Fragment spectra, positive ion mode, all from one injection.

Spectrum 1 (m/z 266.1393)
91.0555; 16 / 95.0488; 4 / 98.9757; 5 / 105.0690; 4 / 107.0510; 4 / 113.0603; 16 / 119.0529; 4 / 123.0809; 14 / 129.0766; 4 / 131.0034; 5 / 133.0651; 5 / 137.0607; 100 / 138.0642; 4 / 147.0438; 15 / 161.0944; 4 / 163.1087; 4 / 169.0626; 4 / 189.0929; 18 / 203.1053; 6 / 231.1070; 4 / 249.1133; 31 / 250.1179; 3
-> The ion is C14H20NO4+. (p = 1.00). RT 196 s.
Assigned peaks: 91.0555 = C7H7+ (loss of C7H13NO4); 95.0488 = C6H7O+ (loss of C8H13NO3); 113.0603 = C6H9O2+ (loss of C8H11NO2); 123.0809 = C8H11O+ (loss of C6H9NO3); 133.0651 = C9H9O+ (loss of C5H11NO3); 137.0607 = C8H9O2+ (loss of C6H11NO2); 147.0438 = C9H7O2+ (loss of C5H13NO2); 189.0929 = C12H13O2+ (loss of C2H7NO2); 249.1133 = C14H17O4+ (loss of NH3)

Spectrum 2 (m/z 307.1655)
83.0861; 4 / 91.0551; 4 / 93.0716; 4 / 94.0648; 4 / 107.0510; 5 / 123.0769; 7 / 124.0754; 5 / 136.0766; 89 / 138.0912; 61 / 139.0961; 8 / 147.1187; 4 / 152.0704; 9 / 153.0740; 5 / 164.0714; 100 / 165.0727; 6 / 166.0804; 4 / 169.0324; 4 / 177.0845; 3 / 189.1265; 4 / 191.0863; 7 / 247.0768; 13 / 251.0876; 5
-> The ion is C16H23N2O4+. (p = 0.99). RT 210 s.
Assigned peaks: 107.0510 = C7H7O+; 123.0769 = C3H11N2O3+ (loss of C13H12O); 124.0754 = C7H10NO+ (loss of C9H13NO3); 136.0766 = C8H10NO+ (loss of C8H13NO3); 138.0912 = C8H12NO+ (loss of C8H11NO3); 152.0704 = C8H10NO2+ (loss of C8H13NO2); 164.0714 = C9H10NO2+ (loss of C7H13NO2); 191.0863 = C15H11+ (loss of CH12N2O4)

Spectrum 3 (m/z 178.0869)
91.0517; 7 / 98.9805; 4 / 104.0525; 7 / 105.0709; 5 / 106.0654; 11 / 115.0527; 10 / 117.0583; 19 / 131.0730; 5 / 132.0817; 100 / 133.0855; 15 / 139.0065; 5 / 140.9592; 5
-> Ion C10H12NO2+, likely [M+H]+ of C10H11NO2; structure open. (p = 0.99). RT 178 s.
Ranked candidates for C10H11NO2 [M+H]+: 0.44 1,2,3,4-tetrahydroquinoline-2-carboxylic acid, O=C(O)C1CCc2ccccc2N1; 0.04 1,2,3,4-tetrahydroquinolin-2-yl formate, O=COC1CCc2ccccc2N1; 0.52 not listed
Assigned peaks: 105.0709 = C8H9+ (loss of C2H3NO2); 106.0654 = C7H8N+ (loss of C3H4O2); 132.0817 = C9H10N+ (loss of CH2O2)

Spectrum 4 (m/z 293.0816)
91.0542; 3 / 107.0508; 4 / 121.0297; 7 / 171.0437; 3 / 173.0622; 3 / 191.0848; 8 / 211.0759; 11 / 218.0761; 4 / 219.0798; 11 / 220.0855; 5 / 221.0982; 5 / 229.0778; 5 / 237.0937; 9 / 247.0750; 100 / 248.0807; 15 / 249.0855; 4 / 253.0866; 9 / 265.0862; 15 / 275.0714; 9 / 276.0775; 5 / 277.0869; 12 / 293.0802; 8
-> The ion is C18H13O4+. (p = 1.00). RT 211 s.
Assigned peaks: 107.0508 = C7H7O+ (loss of C11H6O3); 121.0297 = C7H5O2+ (loss of C11H8O2); 191.0848 = C15H11+ (loss of C3H2O4); 211.0759 = C14H11O2+ (loss of C4H2O2); 219.0798 = C16H11O+ (loss of C2H2O3); 221.0982 = C16H13O+ (loss of C2O3); 237.0937 = C16H13O2+ (loss of C2O2); 247.0750 = C17H11O2+ (loss of CH2O2); 265.0862 = C17H13O3+ (loss of CO); 275.0714 = C18H11O3+ (loss of H2O); 293.0802 = precursor

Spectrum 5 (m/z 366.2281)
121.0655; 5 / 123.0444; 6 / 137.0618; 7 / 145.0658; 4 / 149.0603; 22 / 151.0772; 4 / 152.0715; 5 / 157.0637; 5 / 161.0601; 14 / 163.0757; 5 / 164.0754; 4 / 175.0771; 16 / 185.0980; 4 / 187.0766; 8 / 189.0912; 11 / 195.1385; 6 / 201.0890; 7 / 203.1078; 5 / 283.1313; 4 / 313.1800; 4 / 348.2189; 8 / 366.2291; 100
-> The ion is C20H32NO5+. (p = 0.98). RT 198 s.
Assigned peaks: 121.0655 = C8H9O+; 137.0618 = C8H9O2+; 145.0658 = C10H9O+; 149.0603 = C9H9O2+; 151.0772 = C9H11O2+; 152.0715 = C8H10NO2+; 161.0601 = C10H9O2+; 163.0757 = C10H11O2+; 175.0771 = C11H11O2+ (loss of C9H21NO3); 185.0980 = C13H13O+ (loss of C7H19NO4); 187.0766 = C12H11O2+ (loss of C8H21NO3); 189.0912 = C12H13O2+ (loss of C8H19NO3); 195.1385 = C12H19O2+ (loss of C8H13NO3); 203.1078 = C13H15O2+ (loss of C7H17NO3); 313.1800 = C20H25O3+ (loss of 2 H2O + NH3); 348.2189 = C20H30NO4+ (loss of H2O); 366.2291 = precursor

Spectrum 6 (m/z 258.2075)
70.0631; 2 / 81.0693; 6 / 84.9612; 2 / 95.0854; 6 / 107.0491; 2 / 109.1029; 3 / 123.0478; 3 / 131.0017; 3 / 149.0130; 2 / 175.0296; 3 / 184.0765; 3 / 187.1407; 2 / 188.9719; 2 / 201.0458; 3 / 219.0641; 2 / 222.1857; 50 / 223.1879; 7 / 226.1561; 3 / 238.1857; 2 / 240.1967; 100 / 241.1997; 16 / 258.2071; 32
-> Ion C14H28NO3+, likely [M+H]+ of C14H27NO3; structure open. (p = 0.93). RT 183 s.
Ranked candidates for C14H27NO3 [M+H]+: 0.21 CC1NC(CCCCCCCC(=O)O)CCC1O; 0.79 not listed
Assigned peaks: 81.0693 = C6H9+ (loss of C8H19NO3); 95.0854 = C7H11+ (loss of C7H17NO3); 222.1857 = C14H24NO+ (loss of 2 H2O); 240.1967 = C14H26NO2+ (loss of H2O); 258.2071 = precursor

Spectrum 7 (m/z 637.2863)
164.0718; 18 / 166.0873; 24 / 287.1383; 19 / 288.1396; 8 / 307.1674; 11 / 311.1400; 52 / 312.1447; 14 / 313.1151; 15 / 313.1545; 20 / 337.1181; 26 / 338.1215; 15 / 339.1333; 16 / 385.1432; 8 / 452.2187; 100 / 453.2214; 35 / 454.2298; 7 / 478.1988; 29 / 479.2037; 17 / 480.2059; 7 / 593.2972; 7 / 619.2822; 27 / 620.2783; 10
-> Ion C33H41N4O9+, likely [M+H]+ of C33H40N4O9; structure open. (p = 0.93). RT 211 s.
Ranked candidates for C33H40N4O9 [M+H]+: 0.06 CC1=C(CCC(=O)O)C(=Cc2[nH]c(CC3NC(=O)C(C(O)CO)=C3C)c(C)c2CCC(=O)O)N=C1C=C1NC(=O)C(C)=C1CCO (in silico); 0.04 Cc1c(C=O)[nH]c(Cc2[nH]c3c(c2C)C(=O)C(C(=O)O)C3c2[nH]c(CC3NC(=O)C(CO)C3C)c(C)c2CCC(=O)O)c1CCO (in silico); 0.90 not listed
Assigned peaks: 164.0718 = C9H10NO2+; 166.0873 = C9H12NO2+; 307.1674 = C16H23N2O4+; 313.1151 = C12H17N4O6+; 452.2187 = C25H30N3O5+ (loss of C8H11NO4); 478.1988 = C26H28N3O6+ (loss of C7H13NO3); 593.2972 = C32H41N4O7+ (loss of CO2); 619.2822 = C33H39N4O8+ (loss of H2O)

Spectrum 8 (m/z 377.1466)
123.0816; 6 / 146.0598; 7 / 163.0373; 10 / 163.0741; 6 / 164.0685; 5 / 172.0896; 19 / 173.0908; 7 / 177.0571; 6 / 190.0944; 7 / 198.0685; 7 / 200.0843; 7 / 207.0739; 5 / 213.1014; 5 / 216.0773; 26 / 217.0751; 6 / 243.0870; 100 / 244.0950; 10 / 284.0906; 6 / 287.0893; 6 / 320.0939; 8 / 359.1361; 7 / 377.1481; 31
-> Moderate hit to Riboflavin, Cc1cc2nc3c(=O)[nH]c(=O)nc-3n(CC(O)C(O)C(O)CO)c2cc1C; C17H20N4O6 as [M+H]+. The formula is firmer than the structure. RT 175 s.
Assigned peaks: 198.0685 = C11H8N3O+ (loss of C6H13NO5); 200.0843 = C11H10N3O+ (loss of C6H11NO5); 216.0773 = C11H10N3O2+ (loss of C6H11NO4); 244.0950 = C9H14N3O5+ (loss of C8H7NO); 377.1481 = precursor

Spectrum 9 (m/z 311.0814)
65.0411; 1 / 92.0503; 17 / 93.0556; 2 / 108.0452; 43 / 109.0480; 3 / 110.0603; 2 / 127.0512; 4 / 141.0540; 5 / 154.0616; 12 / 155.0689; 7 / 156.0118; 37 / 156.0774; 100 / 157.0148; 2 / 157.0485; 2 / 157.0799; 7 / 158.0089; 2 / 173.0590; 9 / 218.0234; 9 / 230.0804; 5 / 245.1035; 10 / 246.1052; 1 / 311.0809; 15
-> The ion is C12H15N4O4S+. Class: Benzene and substituted derivatives. (p = 1.00). RT 235 s.
Assigned peaks: 92.0503 = C6H6N+; 108.0452 = C6H6NO+; 154.0616 = C6H8N3O2+ (loss of C6H7NO2S); 156.0118 = C6H6NO2S+ (loss of C6H9N3O2); 156.0774 = C6H10N3O2+ (loss of C6H5NO2S); 218.0234 = C6H8N3O4S+ (loss of C6H7N); 245.1035 = C12H13N4O2+ (loss of H2O2S); 311.0809 = precursor

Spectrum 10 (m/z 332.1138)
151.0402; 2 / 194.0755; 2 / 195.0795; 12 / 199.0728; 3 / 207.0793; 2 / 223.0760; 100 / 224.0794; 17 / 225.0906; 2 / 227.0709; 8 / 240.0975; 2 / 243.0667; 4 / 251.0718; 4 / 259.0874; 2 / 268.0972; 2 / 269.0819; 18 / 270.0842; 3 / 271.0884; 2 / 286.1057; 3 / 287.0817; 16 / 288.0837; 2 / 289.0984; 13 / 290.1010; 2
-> The ion is C17H18NO6+. (p = 0.95). RT 177 s.
Assigned peaks: 223.0760 = C15H11O2+ (loss of C2H7NO4); 227.0709 = C14H11O3+ (loss of C3H7NO3); 243.0667 = C14H11O4+ (loss of C3H7NO2); 269.0819 = C16H13O4+ (loss of CH5NO2)

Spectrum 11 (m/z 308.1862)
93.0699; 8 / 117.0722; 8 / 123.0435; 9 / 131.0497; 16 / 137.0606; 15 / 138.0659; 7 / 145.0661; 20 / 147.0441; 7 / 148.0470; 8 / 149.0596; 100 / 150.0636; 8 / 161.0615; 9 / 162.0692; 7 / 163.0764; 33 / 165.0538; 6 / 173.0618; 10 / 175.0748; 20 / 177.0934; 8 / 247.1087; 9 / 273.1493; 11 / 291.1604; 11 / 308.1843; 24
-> The ion is C17H26NO4+. (p = 0.99). RT 186 s.
Assigned peaks: 93.0699 = C7H9+; 117.0722 = C9H9+ (loss of C8H17NO4); 131.0497 = C9H7O+ (loss of C8H19NO3); 137.0606 = C8H9O2+ (loss of C9H17NO2); 145.0661 = C10H9O+ (loss of C7H17NO3); 147.0441 = C9H7O2+ (loss of C8H19NO2); 149.0596 = C9H9O2+ (loss of C8H17NO2); 161.0615 = C10H9O2+ (loss of C7H17NO2); 163.0764 = C10H11O2+ (loss of C7H15NO2); 175.0748 = C11H11O2+ (loss of C6H15NO2); 177.0934 = C11H13O2+ (loss of C6H13NO2); 273.1493 = C17H21O3+ (loss of H2O + NH3); 291.1604 = C17H23O4+ (loss of NH3); 308.1843 = precursor

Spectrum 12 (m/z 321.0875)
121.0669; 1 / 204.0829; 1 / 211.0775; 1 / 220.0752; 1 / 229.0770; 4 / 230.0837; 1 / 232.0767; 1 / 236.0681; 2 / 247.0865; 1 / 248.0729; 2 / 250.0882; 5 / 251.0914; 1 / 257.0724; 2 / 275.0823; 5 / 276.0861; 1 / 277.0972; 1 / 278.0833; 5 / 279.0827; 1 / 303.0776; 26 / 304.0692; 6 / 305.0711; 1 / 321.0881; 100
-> Ion C18H13N2O4+, likely [M+H]+ of C18H12N2O4; structure open. (p = 0.96). RT 221 s.
Assigned peaks: 204.0829 = C15H10N+ (loss of C3H3NO4); 229.0770 = C16H9N2+ (loss of C2H4O4); 247.0865 = C16H11N2O+ (loss of C2H2O3); 248.0729 = C16H10NO2+ (loss of C2H3NO2); 250.0882 = C16H12NO2+ (loss of C2HNO2); 257.0724 = C17H9N2O+ (loss of CH2O2 + H2O); 275.0823 = C17H11N2O2+ (loss of CH2O2); 278.0833 = C17H12NO3+ (loss of HNCO); 303.0776 = C18H11N2O3+ (loss of H2O); 321.0881 = precursor

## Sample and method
Sample origin: Ceratotherium simum simum
Instrument: maXis
Study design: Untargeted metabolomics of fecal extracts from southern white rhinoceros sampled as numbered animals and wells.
Extract: methanol
Material: feces
Method: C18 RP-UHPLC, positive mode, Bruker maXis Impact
Data set: SD Zoo - TheWilds - Maxis
MassIVE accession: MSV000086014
